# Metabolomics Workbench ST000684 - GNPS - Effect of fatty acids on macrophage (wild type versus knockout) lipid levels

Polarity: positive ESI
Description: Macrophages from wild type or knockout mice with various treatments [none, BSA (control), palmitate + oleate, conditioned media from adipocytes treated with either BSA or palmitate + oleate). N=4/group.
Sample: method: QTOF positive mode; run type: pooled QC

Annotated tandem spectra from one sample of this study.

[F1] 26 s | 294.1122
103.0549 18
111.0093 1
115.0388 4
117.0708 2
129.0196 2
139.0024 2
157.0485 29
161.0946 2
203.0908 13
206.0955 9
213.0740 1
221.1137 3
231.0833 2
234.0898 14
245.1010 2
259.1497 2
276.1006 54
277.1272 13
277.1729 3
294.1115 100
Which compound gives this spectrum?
oxaprozin, O=C(O)CCc1nc(-c2ccccc2)c(-c2ccccc2)o1; C18H15NO3, [M+H]+. No standard was run. Confidence 0.99.
Structure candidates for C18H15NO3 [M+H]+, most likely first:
  oxaprozin, O=C(O)CCc1nc(-c2ccccc2)c(-c2ccccc2)o1 0.99
  not listed 0.01
Annotated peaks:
  103.0549 = C8H7+
  115.0388 = C5H7O3+
  206.0955 = C15H12N+
  234.0898 = C16H12NO+ (*Cc1nc(-c2ccccc2)c(-c2ccccc2)o1)
  276.1006 = C18H14NO2+
  294.1115 = C18H16NO3+ precursor

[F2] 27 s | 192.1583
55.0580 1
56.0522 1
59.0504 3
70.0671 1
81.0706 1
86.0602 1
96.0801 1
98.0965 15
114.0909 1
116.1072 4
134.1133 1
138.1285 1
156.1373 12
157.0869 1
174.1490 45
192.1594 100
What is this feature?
Triisopropanolamine, C9H21NO3, [M+H]+, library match (level 2). SMILES CC(O)CN(CC(C)O)CC(C)O Isomers are not excluded.
Annotated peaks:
  81.0706 = C6H9+
  96.0801 = C6H10N+
  98.0965 = C6H12N+
  114.0909 = C6H12NO+
  116.1072 = C6H14NO+
  138.1285 = C9H16N+
  156.1373 = C9H18NO+
  174.1490 = C9H20NO2+
  192.1594 = C9H22NO3+ precursor

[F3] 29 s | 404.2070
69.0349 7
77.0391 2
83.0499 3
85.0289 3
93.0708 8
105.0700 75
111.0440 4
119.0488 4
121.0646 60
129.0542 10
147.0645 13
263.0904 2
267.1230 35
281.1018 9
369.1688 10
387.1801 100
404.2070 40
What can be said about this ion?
C22H30NO6+; most likely C22H26O6 as [M+NH4]+. No structure assigned. Confidence 0.99.
Structure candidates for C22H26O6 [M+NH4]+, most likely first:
  Cc1ccc(C2OC3COC(c4ccc(C)cc4)OC3C(C(O)CO)O2)cc1 0.47
  Cc1cccc(C2OC3COC(c4cccc(C)c4)OC3C(C(O)CO)O2)c1 0.06
  Cc1ccccc1C1OC2COC(c3ccccc3C)OC2C(C(O)CO)O1 0.05
  Cc1ccc(C2OCC(C3OC(c4ccc(C)cc4)OC3C(O)CO)O2)cc1 0.04
  not listed 0.38
Annotated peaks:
  93.0708 = C7H9+
  105.0700 = C8H9+
  111.0440 = C6H7O2+
  119.0488 = C8H7O+
  121.0646 = C8H9O+
  129.0542 = C6H9O3+
  147.0645 = C6H11O4+
  267.1230 = C14H19O5+
  281.1018 = C14H17O6+
  369.1688 = C22H25O5+
  387.1801 = C22H27O6+
  404.2070 = C22H30NO6+ precursor

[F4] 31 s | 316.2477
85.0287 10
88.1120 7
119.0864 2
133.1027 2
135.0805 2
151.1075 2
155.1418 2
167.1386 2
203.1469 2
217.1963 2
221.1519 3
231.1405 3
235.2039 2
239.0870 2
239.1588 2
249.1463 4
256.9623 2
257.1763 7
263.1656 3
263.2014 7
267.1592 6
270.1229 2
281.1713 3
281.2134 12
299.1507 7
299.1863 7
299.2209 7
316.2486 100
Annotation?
Lipid: CAR 10:0 (C17H33NO4, [M+H]+).
Annotated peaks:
  85.0287 = C4H5O2+
  88.1120 = C5H14N+
  119.0864 = C9H11+
  135.0805 = C9H11O+
  263.2014 = C17H27O2+
  299.2209 = C17H31O4+
  316.2486 = C17H34NO4+ precursor

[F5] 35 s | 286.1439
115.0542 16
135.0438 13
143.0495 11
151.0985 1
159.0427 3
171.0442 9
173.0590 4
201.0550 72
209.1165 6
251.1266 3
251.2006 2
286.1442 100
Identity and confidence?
Level 2: Piperine | C17H19NO3 | [M+H]+ | O=C(C=CC=Cc1ccc2c(c1)OCO2)N1CCCCC1.
Annotated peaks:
  115.0542 = C9H7+
  135.0438 = C8H7O2+
  143.0495 = C10H7O+
  171.0442 = C11H7O2+
  173.0590 = C11H9O2+ (*C=CC=Cc1ccc2c(c1)OCO2)
  201.0550 = C12H9O3+ (*C(=O)C=CC=Cc1ccc2c(c1)OCO2)
  286.1442 = C17H20NO3+ precursor
